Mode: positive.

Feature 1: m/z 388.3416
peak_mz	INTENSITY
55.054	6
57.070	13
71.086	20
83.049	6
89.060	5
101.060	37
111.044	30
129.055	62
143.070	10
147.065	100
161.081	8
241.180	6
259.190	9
Best structure, with high confidence: Di(2-ethylhexyl) adipate, CCCCC(CC)COC(=O)CCCCC(=O)OCC(CC)CCCC (C22H42O4, [M+NH4]+). Likely class: Fatty Acyls. It comes off at 479 s.
Peaks: 259.190 = C14H27O4+ loss of C8H19N | 161.081 = C7H13O4+ | 147.065 = C6H11O4+ | 143.070 = C7H11O3+ | 129.055 = C6H9O3+ | 111.044 = C6H7O2+ | 101.060 = C5H9O2+ | 83.049 = C5H7O+ | 71.086 = C5H11+ | 57.070 = C4H9+ | 55.054 = C4H7+
Structure candidates for C22H42O4 [M+NH4]+, most likely first: Di(2-ethylhexyl) adipate, CCCCC(CC)COC(=O)CCCCC(=O)OCC(CC)CCCC: 0.92 | other: 0.08

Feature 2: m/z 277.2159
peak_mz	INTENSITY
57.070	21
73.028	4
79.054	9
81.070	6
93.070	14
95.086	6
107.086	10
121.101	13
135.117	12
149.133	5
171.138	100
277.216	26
The ion is C18H29O2+. It comes off at 481 s.
Peaks: 277.216 = precursor | 171.138 = C10H19O2+ loss of C8H10 | 149.133 = C11H17+ loss of C7H12O2 | 135.117 = C10H15+ loss of C8H14O2 | 121.101 = C9H13+ loss of C9H16O2 | 107.086 = C8H11+ loss of C10H18O2 | 95.086 = C7H11+ loss of C11H18O2 | 93.070 = C7H9+ loss of C11H20O2 | 81.070 = C6H9+ loss of C12H20O2 | 79.054 = C6H7+ loss of C12H22O2 | 73.028 = C3H5O2+ | 57.070 = C4H9+

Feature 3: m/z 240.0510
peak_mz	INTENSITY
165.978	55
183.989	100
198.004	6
Likely formula C11H13NOS2 ([M+H]+, ion C11H14NOS2+). Likely class: Benzothiazoles. It comes off at 477 s.
Peaks: 198.004 = C8H8NOS2+ loss of C3H6 | 183.989 = C7H6NOS2+ loss of C4H8 | 165.978 = C7H4NS2+ loss of C4H10O

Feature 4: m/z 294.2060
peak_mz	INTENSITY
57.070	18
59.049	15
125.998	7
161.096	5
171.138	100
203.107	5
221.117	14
The ion is C17H28NO3+. This ion alone may not settle the call. It comes off at 479 s.
Peaks: 221.117 = C13H17O3+ loss of C4H11N | 171.138 = C10H19O2+ loss of C7H9NO | 161.096 = C11H13O+ loss of C6H15NO2 | 59.049 = C3H7O+ | 57.070 = C4H9+

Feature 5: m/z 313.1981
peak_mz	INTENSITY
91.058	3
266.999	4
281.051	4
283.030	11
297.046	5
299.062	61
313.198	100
Not annotated. It comes off at 482 s.

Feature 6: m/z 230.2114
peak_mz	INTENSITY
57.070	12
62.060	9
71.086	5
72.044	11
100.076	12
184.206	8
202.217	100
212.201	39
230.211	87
Likely formula C13H27NO2 ([M+H]+, ion C13H28NO2+). It comes off at 482 s.
Peaks: 230.211 = precursor | 212.201 = C13H26NO+ loss of H2O | 202.217 = C12H28NO+ loss of CO | 184.206 = C12H26N+ loss of CH2O2 | 100.076 = C5H10NO+ loss of C8H18O | 72.044 = C3H6NO+ loss of C10H22O | 71.086 = C5H11+ loss of C8H17NO2 | 62.060 = C2H8NO+ loss of C11H20O | 57.070 = C4H9+ loss of C9H19NO2

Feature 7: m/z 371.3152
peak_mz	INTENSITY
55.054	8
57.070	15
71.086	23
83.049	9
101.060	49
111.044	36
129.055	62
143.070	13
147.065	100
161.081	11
C22H42O4, seen as [M+H]+. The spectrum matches Di(2-ethylhexyl) adipate, CCC(CCCC)COC(=O)CCCCC(=O)OCC(CC)CCCC (MSI level 2). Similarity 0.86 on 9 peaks. It comes off at 479 s.
Peaks: 161.081 = C7H13O4+ | 147.065 = C6H11O4+ | 143.070 = C7H11O3+ | 129.055 = C6H9O3+ | 111.044 = C6H7O2+ | 101.060 = C5H9O2+ | 71.086 = C5H11+ | 57.070 = C4H9+ | 55.054 = C4H7+

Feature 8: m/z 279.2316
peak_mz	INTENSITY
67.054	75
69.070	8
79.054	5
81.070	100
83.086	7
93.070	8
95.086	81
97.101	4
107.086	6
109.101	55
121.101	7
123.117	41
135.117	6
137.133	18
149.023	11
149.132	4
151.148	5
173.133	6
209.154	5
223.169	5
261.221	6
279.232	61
The ion is C18H31O2+. Likely class: Fatty Acyls. It comes off at 483 s.
Peaks: 279.232 = precursor | 261.221 = C18H29O+ loss of H2O | 223.169 = C14H23O2+ loss of C4H8 | 209.154 = C13H21O2+ loss of C5H10 | 151.148 = C11H19+ loss of C7H12O2 | 149.132 = C11H17+ loss of C7H14O2 | 137.133 = C10H17+ loss of C8H14O2 | 135.117 = C10H15+ loss of C8H16O2 | 123.117 = C9H15+ loss of C9H16O2 | 121.101 = C9H13+ loss of C9H18O2 | 109.101 = C8H13+ loss of C10H18O2 | 107.086 = C8H11+ loss of C10H20O2 | 97.101 = C7H13+ loss of C11H18O2 | 95.086 = C7H11+ loss of C11H20O2 | 93.070 = C7H9+ loss of C11H22O2 | 83.086 = C6H11+ loss of C12H20O2 | 81.070 = C6H9+ loss of C12H22O2 | 79.054 = C6H7+ | 69.070 = C5H9+ | 67.054 = C5H7+

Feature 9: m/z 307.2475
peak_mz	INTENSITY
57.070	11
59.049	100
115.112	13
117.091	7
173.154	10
Likely formula C16H34O5 ([M+H]+, ion C16H35O5+). Likely class: Organooxygen compounds. It comes off at 481 s.
Peaks: 173.154 = C10H21O2+ loss of C6H14O3 | 117.091 = C6H13O2+ loss of C10H22O3 | 115.112 = C7H15O+ loss of C9H20O4 | 59.049 = C3H7O+ | 57.070 = C4H9+
Structure candidates for C16H34O5 [M+H]+, most likely first: CCCCOCC(C)OCC(C)OCC(C)OCC(C)O: 0.30 | 3-[3-[3-(3-butoxypropoxy)propoxy]propoxy]propan-1-ol, CCCCOCCCOCCCOCCCOCCCO: 0.24 | 2-[2-[2-(2-butoxypropoxy)propoxy]propoxy]propan-1-ol, CCCCOC(C)COC(C)COC(C)COC(C)CO: 0.05 | other: 0.41

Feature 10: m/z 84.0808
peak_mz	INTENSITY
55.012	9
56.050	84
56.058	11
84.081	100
Likely formula C5H9N ([M+H]+, ion C5H10N+). It comes off at 480 s.
Peaks: 84.081 = precursor | 56.050 = C3H6N+ loss of C2H4
Structure candidates for C5H9N [M+H]+, most likely first: Pentanenitrile, CCCCC#N: 0.34 | 2-Methylbutyronitrile, CCC(C)C#N: 0.06 | other: 0.60

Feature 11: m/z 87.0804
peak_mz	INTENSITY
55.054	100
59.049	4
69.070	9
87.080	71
Likely formula C5H10O ([M+H]+, ion C5H11O+). Likely class: Organooxygen compounds. It comes off at 478 s.
Peaks: 87.080 = precursor | 69.070 = C5H9+ loss of H2O | 59.049 = C3H7O+ loss of C2H4 | 55.054 = C4H7+ loss of CH4O
Structure candidates for C5H10O [M+H]+, most likely first: Pentanal, CCCCC=O: 0.06 | 2-Pentanone, CCCC(C)=O: 0.05 | Isovaleraldehyde, CC(C)CC=O: 0.05 | other: 0.84

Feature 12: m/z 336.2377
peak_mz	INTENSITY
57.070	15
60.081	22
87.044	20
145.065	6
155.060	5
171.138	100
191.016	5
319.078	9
The ion is C16H34NO6+. It comes off at 479 s.
Peaks: 171.138 = C10H19O2+ loss of C6H15NO4 | 145.065 = C10H9O+ loss of C6H25NO5 | 87.044 = C4H7O2+ | 57.070 = C4H9+

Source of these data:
Mass spectrometer: Q Exactive HF
Preparation in this study: Reverse phase Acquity HSS T3 column (2.1 x 150 mm, 1.8 um); A water with 0.1% formic acid, B methanol; Q Exactive HF, data dependent MS/MS, positive mode.
Method: reverse phase, positive mode, data dependent acquisition, Q Exactive HF
Run type: pooled QC
Title: Komagataella phaffii metabolites RP MeOH
Tags: yeast, RP, metabolites
